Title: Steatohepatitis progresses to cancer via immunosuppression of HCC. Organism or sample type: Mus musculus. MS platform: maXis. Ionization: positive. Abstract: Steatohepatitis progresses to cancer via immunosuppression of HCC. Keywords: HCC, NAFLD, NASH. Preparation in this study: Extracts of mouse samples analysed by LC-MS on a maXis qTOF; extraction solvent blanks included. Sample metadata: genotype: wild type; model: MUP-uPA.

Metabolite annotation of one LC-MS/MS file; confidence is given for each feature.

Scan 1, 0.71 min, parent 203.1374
86.0967	100.00% (C5H12N+ loss of C4H7NO3)
203.1381	61.96% (C9H19N2O3+ precursor)
175.1175	16.16%
185.1018	9.03%
173.9837	8.97%
187.1075	7.07% (C8H15N2O3+ loss of CH4)
129.1026	5.79% (C6H13N2O+ loss of C3H6O2)
116.0684	5.67%
130.0839	5.55%
194.1127	4.33%
173.1120	4.15%
84.0817	3.84%
176.1261	3.66%
150.0558	3.60%
Ion C9H19N2O3+, likely [M+H]+ of C9H18N2O3; structure open. Class: Carboxylic acids and derivatives.

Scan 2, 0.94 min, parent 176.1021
159.0758	100.00% (C6H11N2O3+ loss of NH3)
116.0696	35.20% (C5H10NO2+ loss of CH4N2O)
84.0830	22.66%
98.9767	18.39%
149.0122	17.87%
113.0715	17.60% (C5H9N2O+ loss of CH5NO2)
130.0876	17.33%
120.0787	14.13%
130.1031	13.87%
132.9561	13.33%
106.9394	9.60%
86.0928	9.33%
149.9845	8.00%
160.0765	8.00%
Ion C6H14N3O3+, likely [M+H]+ of C6H13N3O3; structure open.
Candidates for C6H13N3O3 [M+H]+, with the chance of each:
- Citrulline, NC(=O)NCCCC(N)C(=O)O: 20%
- not listed: 80%

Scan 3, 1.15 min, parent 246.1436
246.1435	100.00% (C10H20N3O4+ precursor)
229.1177	86.38% (C10H17N2O4+ loss of NH3)
118.0861	80.62% (C5H12NO2+ loss of C5H8N2O2)
200.1395	47.78% (C9H18N3O2+ loss of CH2O2)
166.0856	44.34% (C9H12NO2+ loss of CH8N2O2)
212.0910	43.07%
184.0939	36.30%
141.1015	32.98% (C7H13N2O+ loss of C3H7NO3)
130.0476	25.85%
187.1056	23.57% (C8H15N2O3+ loss of C2H5NO)
183.1123	20.39% (C9H15N2O2+ loss of CH5NO2)
230.1054	18.21%
175.1085	16.69% (C7H15N2O3+ loss of C3H5NO)
129.0663	15.92% (C5H9N2O2+ loss of C5H11NO2)
Ion C10H20N3O4+, likely [M+H]+ of C10H19N3O4; structure open. Class: Carboxylic acids and derivatives.
Candidates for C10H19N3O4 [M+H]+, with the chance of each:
- Asparaginyl-Isoleucine, CCC(C)C(NC(=O)C(N)CC(N)=O)C(=O)O: 11%
- Asn-Leu, CC(C)CC(NC(=O)C(N)CC(N)=O)C(=O)O: 4%
- not listed: 85%

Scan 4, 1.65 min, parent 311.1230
311.1236	100.00% (C14H19N2O6+ precursor)
182.0800	96.58% (C9H12NO3+ loss of C5H7NO3)
136.0749	84.52% (C8H10NO+ loss of C6H9NO5)
165.0537	58.79% (C9H9O3+ loss of C5H10N2O3)
84.0446	27.59% (C4H6NO+)
123.0436	24.44% (C7H7O2+ loss of C7H12N2O4)
120.0801	23.97%
202.0858	18.15% (C12H12NO2+ loss of C2H7NO4)
130.0500	15.87% (C5H8NO3+ loss of C9H11NO3)
147.1103	15.21%
86.0966	15.05%
119.0490	12.81% (C8H7O+ loss of C6H12N2O5)
294.0963	11.71% (C14H16NO6+ loss of NH3)
183.0842	11.56%
Tentative: Glutamyltyrosine (C14H18N2O6, [M+H]+), NC(CCC(O)=NC(Cc1ccc(O)cc1)C(=O)O)C(=O)O, or a close isomer. Alternative with the same formula: alpha-Glutamyl-Tyrosine (NC(CCC(=O)O)C(=O)NC(Cc1ccc(O)cc1)C(=O)O). (Organic acids and derivatives > Carboxylic acids and derivatives)

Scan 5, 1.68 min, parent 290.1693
173.1281	100.00% (C8H17N2O2+ loss of C4H7NO3)
201.1218	65.58% (C9H17N2O3+ loss of C3H7NO2)
86.0967	59.18% (C5H12N+)
143.1172	44.90% (C7H15N2O+ loss of C5H9NO4)
290.1698	40.65% (C12H24N3O5+ precursor)
171.1120	34.91% (C8H15N2O2+ loss of C4H9NO3)
272.1606	25.63% (C12H22N3O4+ loss of H2O)
120.0663	23.96% (C4H10NO3+ loss of C8H14N2O2)
159.0907	19.13% (C10H11N2+ loss of C2H13NO5)
120.0799	17.85% (C8H10N+ loss of C4H14N2O5)
275.1025	15.15%
129.1032	13.13%
175.1111	11.51%
288.2010	10.36%
Ion C12H24N3O5+, likely [M+H]+ of C12H23N3O5; structure open.

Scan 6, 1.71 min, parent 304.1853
185.1270	100.00% (C9H17N2O2+ loss of C4H9NO3)
86.0970	94.34% (C5H12N+)
215.1373	64.55% (C10H19N2O3+ loss of C3H7NO2)
157.1322	55.18% (C8H17N2O+ loss of C5H9NO4)
187.1433	53.03% (C9H19N2O2+ loss of C4H7NO3)
304.1849	36.91% (C13H26N3O5+ precursor)
286.1753	33.37% (C13H24N3O4+ loss of H2O)
120.0649	30.96% (C4H10NO3+ loss of C9H16N2O2)
302.1730	26.81%
175.1187	25.15%
173.0907	24.93% (C7H13N2O3+ loss of C6H13NO2)
152.0577	24.66%
129.1014	22.16% (C6H13N2O+ loss of C7H13NO4)
84.0821	20.57%
Ion C13H26N3O5+, likely [M+H]+ of C13H25N3O5; structure open.

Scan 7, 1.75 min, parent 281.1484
136.0747	100.00% (C8H10NO+ loss of C6H11NO3)
281.1482	63.96% (C14H21N2O4+ precursor)
86.0967	13.78% (C5H12N+ loss of C9H9NO4)
137.0787	11.59%
120.0800	8.37% (C8H10N+ loss of C6H11NO4)
129.1022	7.07% (C6H13N2O+ loss of C8H8O3)
175.1192	5.38%
84.0808	4.85% (C5H10N+ loss of C9H11NO4)
130.0853	4.33%
119.0492	3.79% (C8H7O+ loss of C6H14N2O3)
118.0843	3.68%
147.1098	3.62%
235.1435	3.41% (C13H19N2O2+ loss of CH2O2)
116.0693	3.37% (C5H10NO2+ loss of C9H11NO2)
[M+H]+ of C14H20N2O4. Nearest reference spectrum Tyrosyl-Valine, CC(C)C(NC(=O)C(N)Cc1ccc(O)cc1)C(=O)O; the fit is partial, so an isomer is as likely. Compound class: Carboxylic acids and derivatives.

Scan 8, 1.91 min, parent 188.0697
188.0692	100.00% (C11H10NO2+ precursor)
146.0593	52.20% (C9H8NO+ loss of C2H2O)
118.0650	20.13% (C8H8N+ loss of C3H2O2)
143.0719	11.32%
143.1185	11.08%
84.0812	7.94%
144.0801	7.23% (C10H10N+ loss of CO2)
142.0617	6.45%
170.0585	5.98% (C11H8NO+ loss of H2O)
147.1140	5.74%
86.0966	5.27%
115.0587	4.09%
129.1017	4.09%
129.0618	3.54%
Composition C11H10NO2+; not identified further.

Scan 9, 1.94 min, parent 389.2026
389.2035	100.00% (C16H29N4O7+ precursor)
244.1650	72.27% (C11H22N3O3+ loss of C5H7NO4)
371.1899	66.80% (C16H27N4O6+ loss of H2O)
132.1014	46.73% (C6H14NO2+)
386.7044	46.02%
387.2952	42.65%
86.0966	40.84% (C5H12N+)
110.0720	40.26%
387.2016	30.79%
223.1564	30.71%
167.0800	25.51% (C8H11N2O2+)
147.1116	25.27% (C6H15N2O2+)
212.1018	25.07% (C9H14N3O3+ loss of C7H15NO4)
258.1095	24.39%
Ion C16H29N4O7+, likely [M+H]+ of C16H28N4O7; structure open.

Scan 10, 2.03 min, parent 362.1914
231.0968	100.00% (C9H15N2O5+ loss of C6H13NO2)
362.1907	72.41% (C15H28N3O7+ precursor)
203.1016	63.33% (C8H15N2O4+ loss of C7H13NO3)
201.1217	45.21% (C9H17N2O3+ loss of C6H11NO4)
86.0961	44.75% (C5H12N+)
129.1029	38.43% (C6H13N2O+)
136.0752	35.28% (C8H10NO+)
120.0801	34.86% (C8H10N+)
360.2157	27.27%
147.1114	25.56% (C6H15N2O2+)
243.1341	24.67% (C11H19N2O4+ loss of C4H9NO3)
185.0939	21.92%
140.0700	21.28% (C7H10NO2+)
360.6906	20.39%
Ion C15H28N3O7+, likely [M+H]+ of C15H27N3O7; structure open.

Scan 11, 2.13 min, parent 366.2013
136.0757	100.00% (C8H10NO+)
120.0805	88.43% (C8H10N+)
86.0963	52.34% (C5H12N+)
366.1983	49.80% (C18H28N3O5+ precursor)
277.1544	45.12% (C15H21N2O3+ loss of C3H7NO2)
219.1497	33.57% (C13H19N2O+ loss of C5H9NO4)
249.1572	31.52% (C14H21N2O2+ loss of C4H7NO3)
247.1407	27.54%
129.1023	22.40% (C6H13N2O+)
364.2042	20.97%
237.1265	17.53% (C17H17O+ loss of CH11N3O4)
173.1272	16.24% (C8H17N2O2+ loss of C10H11NO3)
110.0701	14.75% (C5H8N3+)
130.0851	13.33% (C6H12NO2+)
Ion C18H28N3O5+, likely [M+H]+ of C18H27N3O5; structure open.
Candidates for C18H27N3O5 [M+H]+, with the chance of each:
- Leu-Tyr-Ala, CC(C)CC(N)C(=O)NC(Cc1ccc(O)cc1)C(=O)NC(C)C(=O)O: 6%
- Tyr-Leu-Ala, CC(C)CC(NC(=O)C(N)Cc1ccc(O)cc1)C(=O)NC(C)C(=O)O: 5%
- Tyr-Ile-Ala, CCC(C)C(NC(=O)C(N)Cc1ccc(O)cc1)C(=O)NC(C)C(=O)O: 4%
- Ile-Tyr-Ala, CCC(C)C(N)C(=O)NC(Cc1ccc(O)cc1)C(=O)NC(C)C(=O)O: 4%
- not listed: 81%

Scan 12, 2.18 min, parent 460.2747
460.2755	100.00% (C20H38N5O7+ precursor)
187.1069	98.05% (C8H15N2O3+)
229.1536	88.18% (C11H21N2O3+)
86.0972	66.80% (C5H12N+)
458.2529	54.93%
214.1537	47.12% (C10H20N3O2+)
242.1482	31.74% (C11H20N3O3+)
197.1292	30.66% (C10H17N2O2+)
196.1415	30.03%
219.1333	30.03% (C9H19N2O4+)
215.1399	27.83% (C10H19N2O3+)
442.2638	27.25% (C20H36N5O6+ loss of H2O)
129.1018	23.02% (C6H13N2O+)
355.2338	22.29% (C17H31N4O4+ loss of C3H7NO3)
Ion C20H38N5O7+, likely [M+H]+ of C20H37N5O7; structure open.

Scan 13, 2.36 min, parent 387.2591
86.0966	100.00% (C5H12N+)
217.1533	72.41% (C10H21N2O3+ loss of C8H14N2O2)
143.1181	50.83% (C7H15N2O+)
296.1602	50.83%
185.1264	43.48% (C9H17N2O2+)
171.1106	42.80% (C8H15N2O2+)
270.1802	42.43% (C13H24N3O3+ loss of C5H11NO2)
387.2588	37.99% (C18H35N4O5+ precursor)
157.1335	36.13% (C8H17N2O+)
159.0902	24.58% (C10H11N2+)
120.0805	24.19% (C8H10N+)
136.0758	23.74% (C8H10NO+)
129.1014	23.66% (C6H13N2O+)
147.1124	18.46% (C6H15N2O2+)
Ion C18H35N4O5+, likely [M+H]+ of C18H34N4O5; structure open.

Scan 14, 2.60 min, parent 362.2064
362.2065	100.00% (C19H28N3O4+ precursor)
247.1432	60.45% (C14H19N2O2+ loss of C5H9NO2)
120.0805	45.73% (C8H10N+)
263.1383	36.43% (C14H19N2O3+ loss of C5H9NO)
116.0702	19.82% (C5H10NO2+)
86.0964	14.09% (C5H12N+)
229.1218	11.39% (C15H17O2+ loss of C4H11N3O2)
230.1173	11.11% (C14H16NO2+ loss of C5H12N2O2)
360.2072	10.83%
248.1455	10.62%
201.1323	9.42%
228.1342	6.47% (C10H18N3O3+ loss of C9H10O)
264.1404	5.95%
245.1304	5.88%
Ion C19H28N3O4+, likely [M+H]+ of C19H27N3O4; structure open. Class: Carboxylic acids and derivatives.

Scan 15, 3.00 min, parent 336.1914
143.1174	100.00% (C7H15N2O+ loss of C10H11NO3)
86.0971	72.17% (C5H12N+)
120.0805	71.48% (C8H10N+)
166.0850	71.19% (C9H12NO2+ loss of C8H14N2O2)
171.1133	52.88% (C8H15N2O2+ loss of C9H11NO2)
336.1934	23.23% (C17H26N3O4+ precursor)
329.1847	16.64%
172.1140	14.00%
159.0971	13.34%
130.0693	11.69%
229.1524	9.72% (C11H21N2O3+ loss of C6H5NO)
151.0168	9.56%
166.0619	9.39%
136.0776	8.90%
Ion C17H26N3O4+, likely [M+H]+ of C17H25N3O4; structure open.
Candidates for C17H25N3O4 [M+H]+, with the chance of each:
- Gly-Leu-Phe, CC(C)CC(NC(=O)CN)C(=O)NC(Cc1ccccc1)C(=O)O: 30%
- Gly-Ile-Phe, CCC(C)C(NC(=O)CN)C(=O)NC(Cc1ccccc1)C(=O)O: 7%
- not listed: 63%

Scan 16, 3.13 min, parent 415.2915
231.1693	100.00% (C11H23N2O3+ loss of C9H16N2O2)
284.1945	97.56% (C14H26N3O3+ loss of C6H13NO2)
185.1277	97.31% (C9H17N2O2+)
415.2931	65.67% (C20H39N4O5+ precursor)
86.0970	59.18% (C5H12N+)
157.1328	43.16% (C8H17N2O+)
185.1649	22.29% (C10H21N2O+)
120.0818	21.45%
285.2016	19.36%
232.1743	15.27%
129.1032	15.03%
118.0862	13.53% (C5H12NO2+)
186.1320	12.35%
132.1036	11.35%
Ion C20H39N4O5+, likely [M+H]+ of C20H38N4O5; structure open. Class: Polypeptides.

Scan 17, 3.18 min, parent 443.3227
231.1689	100.00% (C11H23N2O3+)
213.1596	94.24% (C11H21N2O2+)
86.0964	93.46% (C5H12N+)
443.3199	75.98% (C22H43N4O5+ precursor)
120.0802	67.19% (C8H10N+)
185.1646	64.65% (C10H21N2O+)
326.2432	57.96% (C17H32N3O3+ loss of C5H11NO2)
129.1020	43.16% (C6H13N2O+)
441.3104	42.48%
159.0896	36.82% (C10H11N2+)
136.0752	27.93% (C8H10NO+)
390.2106	23.80%
229.1546	23.36% (C11H21N2O3+)
84.0817	21.36% (C5H10N+)
Ion C22H43N4O5+, likely [M+H]+ of C22H42N4O5; structure open.

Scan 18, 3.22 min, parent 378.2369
120.0801	100.00% (C8H10N+)
247.1417	55.42% (C14H19N2O2+ loss of C6H13NO2)
86.0964	38.16% (C5H12N+)
376.2191	37.18%
219.1471	32.93% (C13H19N2O+ loss of C7H13NO3)
229.1534	24.43% (C11H21N2O3+ loss of C9H11NO)
202.1235	11.66% (C13H16NO+ loss of C7H16N2O3)
245.1284	11.42% (C14H17N2O2+ loss of C6H15NO2)
225.1374	10.33%
87.0991	9.84%
340.6598	9.72%
132.1014	9.60% (C6H14NO2+)
220.1510	8.14%
231.1759	7.78%
Ion C20H32N3O4+, likely [M+H]+ of C20H31N3O4; structure open.
Candidates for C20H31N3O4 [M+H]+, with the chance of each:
- Phe-Val-Ile, CCC(C)C(NC(=O)C(NC(=O)C(N)Cc1ccccc1)C(C)C)C(=O)O: 24%
- Phe-Val-Leu, CC(C)CC(NC(=O)C(NC(=O)C(N)Cc1ccccc1)C(C)C)C(=O)O: 6%
- Val-Phe-Ile, CCC(C)C(NC(=O)C(Cc1ccccc1)NC(=O)C(N)C(C)C)C(=O)O: 3%
- not listed: 67%

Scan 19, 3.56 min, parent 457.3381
457.3391	100.00% (C23H45N4O5+ precursor)
245.1847	72.07% (C12H25N2O3+)
86.0969	66.11% (C5H12N+)
231.1700	50.63% (C11H23N2O3+)
213.1592	39.60% (C11H21N2O2+)
326.2392	28.27%
227.1750	27.93% (C12H23N2O2+)
340.2611	27.66%
185.1640	25.61% (C10H21N2O+)
215.1365	25.61% (C10H19N2O3+)
455.3216	24.91%
143.1177	20.18% (C7H15N2O+)
199.1813	17.43% (C11H23N2O+)
120.0803	15.44% (C8H10N+)
Ion C23H45N4O5+, likely [M+H]+ of C23H44N4O5; structure open.

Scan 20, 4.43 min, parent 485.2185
369.2422	100.00% (C21H37O3S+ loss of C3O5)
387.2532	82.28% (C24H35O4+ loss of H2O4S)
351.2317	30.03% (C21H35O2S+ loss of C3H2O6)
370.2463	27.69%
209.1310	23.57% (C16H17+)
333.2216	16.82% (C21H33OS+ loss of C3H4O7)
485.2143	14.49% (C24H37O8S+ precursor)
185.1320	10.99% (C14H17+)
227.1398	10.31%
388.2545	9.21%
311.2031	8.84%
210.1363	6.87%
155.0861	6.75% (C12H11+)
223.1468	6.69% (C17H19+)
Composition C24H37O8S+; not identified further. Class: Steroids and steroid derivatives.

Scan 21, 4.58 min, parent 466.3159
430.2936	100.00% (C26H40NO4+ loss of 2 H2O)
448.3048	34.84% (C26H42NO5+ loss of H2O)
431.3000	28.08%
412.2876	21.20%
337.2507	21.01% (C24H33O+ loss of C2H11NO5)
463.2773	18.24%
76.0411	15.58%
250.1505	10.55%
464.2850	10.25%
355.2614	9.53% (C24H35O2+ loss of C2H9NO4)
449.3076	7.58%
338.2533	7.48%
373.2715	7.48% (C24H37O3+ loss of C2H7NO3)
199.1499	7.17%
Composition C26H44NO6+; not identified further. Class: Steroids and steroid derivatives.

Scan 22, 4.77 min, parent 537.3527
537.3535	100.00% (C29H49N2O7+ precursor)
337.2511	76.12%
519.3434	50.73% (C29H47N2O6+ loss of H2O)
147.0764	48.66% (C5H11N2O3+)
483.3232	43.26% (C29H43N2O4+ loss of 3 H2O)
501.3322	41.19% (C29H45N2O5+ loss of 2 H2O)
130.0480	29.79% (C5H8NO3+)
484.3147	16.66%
129.0655	16.30% (C5H9N2O2+)
199.1455	15.44%
209.1329	15.08% (C16H17+)
319.2403	14.59%
227.1437	12.99% (C16H19O+)
320.2460	12.99%
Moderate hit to Gln-CA, C1C(O)CCC2(C)C1CC(O)C1C2CC(O)C2(C)C(C(C)CCC(=O)NC(CCC(N)=O)C(=O)O)CCC12; C29H48N2O7 as [M+H]+. The formula is firmer than the structure.

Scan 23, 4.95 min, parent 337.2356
301.2149	100.00% (C20H29O2+ loss of 2 H2O)
319.2273	67.87% (C20H31O3+ loss of H2O)
161.1333	30.71% (C12H17+ loss of C8H16O4)
302.2048	29.64%
265.2095	26.78%
181.1277	25.71%
337.2376	24.28% (C20H33O4+ precursor)
255.2110	23.22% (C19H27+ loss of CH6O4)
217.1190	22.85%
275.1993	20.36% (C18H27O2+ loss of C2H6O2)
143.0848	20.00% (C11H11+ loss of C9H22O4)
171.1155	18.21% (C13H15+ loss of C7H18O4)
257.1842	16.08%
175.1142	15.71%
Composition C20H33O4+; not identified further.

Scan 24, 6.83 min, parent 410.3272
357.2777	100.00% (C24H37O2+ loss of 2 H2O + NH3)
355.2639	37.06%
375.2891	25.69% (C24H39O3+ loss of H2O + NH3)
373.2679	19.14%
337.2456	18.63%
408.3051	17.42%
408.2465	16.38%
215.1780	16.21% (C16H23+ loss of C8H21NO4)
374.2758	15.87%
339.2728	15.69%
177.1253	11.90% (C12H17O+)
130.0850	11.21%
149.1312	11.21% (C11H17+)
175.1474	11.21% (C13H19+)
Composition C24H44NO4+; not identified further. Class: Steroids and steroid derivatives.
Candidates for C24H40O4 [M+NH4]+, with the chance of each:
- Hyodeoxycholic acid, CC(CCC(=O)O)C1CCC2C3CC(O)C4CC(O)CCC4(C)C3CCC12C: 7%
- ChenoDeoxyCholic acid, CC(CCC(=O)O)C1CCC2C3C(O)CC4CC(O)CCC4(C)C3CCC12C: 6%
- Deoxycholic acid, CC(CCC(=O)O)C1CCC2C3CCC4CC(O)CCC4(C)C3CC(O)C12C: 3%
- not listed: 84%

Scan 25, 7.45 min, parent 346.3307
346.3304	100.00% (C20H44NO3+ precursor)
310.3092	18.84% (C20H40NO+ loss of 2 H2O)
328.3190	17.71% (C20H42NO2+ loss of H2O)
311.3135	4.63%
292.2975	3.38% (C20H38N+ loss of 3 H2O)
329.3206	2.83%
280.2975	2.78% (C19H38N+ loss of CH6O3)
282.3149	2.70% (C19H40N+ loss of CH2O2 + H2O)
344.3109	1.98%
298.3094	1.46% (C19H40NO+ loss of CH4O2)
109.1029	1.21%
90.0556	1.12% (C3H8NO2+)
293.2793	1.04%
83.0852	0.77% (C6H11+)
Ion C20H44NO3+, likely [M+H]+ of C20H43NO3; structure open.

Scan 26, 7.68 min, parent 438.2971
438.2979	100.00% (C21H45NO6P+ precursor)
266.2828	57.96% (C18H36N+ loss of C3H9O6P)
397.2704	39.50% (C19H42O6P+ loss of C2H3N)
422.3003	16.72%
284.2966	12.94%
420.2836	7.71% (C21H43NO5P+ loss of H2O)
267.2915	5.67%
155.0105	5.60% (C3H8O5P+)
285.2989	5.60%
364.2709	4.73%
299.2977	4.07%
184.0731	3.93% (C5H15NO4P+)
365.2695	3.49%
423.3036	3.42%
Composition C21H45NO6P+; not identified further.

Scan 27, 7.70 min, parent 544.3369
544.3372	100.00% (C26H52NNaO7P+ precursor)
184.0731	70.80%
146.9825	24.93%
339.2886	23.77%
485.2614	14.60% (C23H43NaO7P+ loss of C3H9N)
104.1068	13.87% (C5H14NO+)
486.2648	5.19%
528.3381	4.52%
473.2005	4.09%
361.2698	3.79%
340.2910	3.73%
81.0719	3.54%
542.3158	3.42%
155.0124	3.12%
Composition C26H52NNaO7P+; not identified further. Class: Glycerophospholipids.

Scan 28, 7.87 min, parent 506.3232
365.3053	100.00% (C23H41O3+ loss of C2H8NO4P)
184.0724	53.47% (C5H15NO4P+)
506.3278	15.37% (C25H49NO7P+ precursor)
366.3081	14.37%
104.1072	11.60% (C5H14NO+)
504.3427	9.84%
313.2765	8.79%
503.3335	8.59%
503.2916	8.29%
460.2500	7.89%
504.2806	6.68%
124.9996	6.33% (C2H6O4P+)
445.2716	4.12% (C23H42O6P+ loss of C2H7NO)
492.3446	3.87%
Composition C25H49NO7P+; not identified further. Class: Glycerophospholipids.

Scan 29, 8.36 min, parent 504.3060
504.3047	100.00% (C23H48NNaO7P+ precursor)
461.2626	64.21% (C21H43NaO7P+ loss of C2H5N)
462.2633	17.50%
341.3034	11.31% (C21H41O3+ loss of C2H7NNaO4P)
195.0036	10.31%
443.2524	9.79% (C21H41NaO6P+ loss of C2H7NO)
477.2238	7.45%
501.8047	6.37%
501.3058	5.29%
463.2678	4.59%
136.9295	4.16%
342.3083	3.81%
234.9118	3.12%
85.1019	3.08%
Level 3: C23H48NO7P | [M+Na]+ | LPE 18:0 or isomer. The spectrum gives chain length, not branching or attachment site. (lysophosphatidylethanolamine)

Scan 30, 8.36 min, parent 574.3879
184.0728	100.00% (C5H15NO4P+)
574.3882	92.68% (C30H57NO7P+ precursor)
104.1055	10.85% (C5H14NO+)
185.0727	10.50%
391.3257	8.33%
420.7510	7.42%
419.7469	5.32%
420.2607	4.34%
572.3470	4.20%
215.9578	4.13%
421.9952	4.06%
211.2081	3.99%
556.3826	3.99%
269.9780	3.92%
Lipid: LPC 22:3 (C30H56NO7P, [M+H]+). The chain is known only by its carbons and double bonds.

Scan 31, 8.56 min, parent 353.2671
353.2664	100.00% (C21H37O4+ precursor)
261.2201	86.18% (C18H29O+ loss of C3H8O3)
335.2537	20.63% (C21H35O3+ loss of H2O)
243.2094	16.67% (C18H27+ loss of C3H10O4)
262.2248	15.41%
109.1011	12.61% (C8H13+)
163.1467	10.72% (C12H19+ loss of C9H18O4)
121.1011	9.30% (C9H13+)
135.1190	8.39%
133.1016	7.37% (C10H13+)
173.1312	6.54% (C13H17+ loss of C8H20O4)
177.1638	6.46% (C13H21+ loss of C8H16O4)
81.0709	5.67% (C6H9+)
244.2129	5.45%
Composition C21H37O4+; not identified further. Class: Fatty Acyls.

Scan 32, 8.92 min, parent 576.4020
576.4026	100.00% (C30H59NO7P+ precursor)
184.0727	70.12% (C5H15NO4P+)
104.1077	16.48% (C5H14NO+)
185.0743	6.56%
125.0016	6.15%
558.3942	6.11% (C30H57NO6P+ loss of H2O)
559.3941	4.45%
573.3742	3.59%
86.0975	3.41% (C5H12N+)
258.1086	3.10% (C8H21NO6P+)
573.4208	2.60%
574.3562	2.51%
219.1763	2.47%
166.0595	2.11%
lysophosphatidylcholine; LPC 22:2; C30H58NO7P; [M+H]+.

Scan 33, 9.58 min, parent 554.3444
369.3358	100.00% (C23H45O3+ loss of C3H8NO6P)
554.3449	42.70% (C26H53NO9P+ precursor)
536.3356	21.34% (C26H51NO8P+ loss of H2O)
370.3389	19.59%
106.0497	18.30% (C3H8NO3+)
449.3004	16.94% (C23H46O6P+ loss of C3H7NO3)
552.4009	13.62%
155.0105	10.38% (C3H8O5P+)
387.2664	9.29% (C21H40O4P+ loss of C5H13NO5)
88.0388	8.58% (C3H6NO2+)
184.0727	8.40% (C5H15NO4P+)
382.3309	7.66% (C23H44NO3+ loss of C3H9O6P)
98.9849	6.48% (H4O4P+)
104.1072	5.85% (C5H14NO+)
Lipid LPS 20:0 (C26H52NO9P, [M+H]+); chains and positions are not fixed.
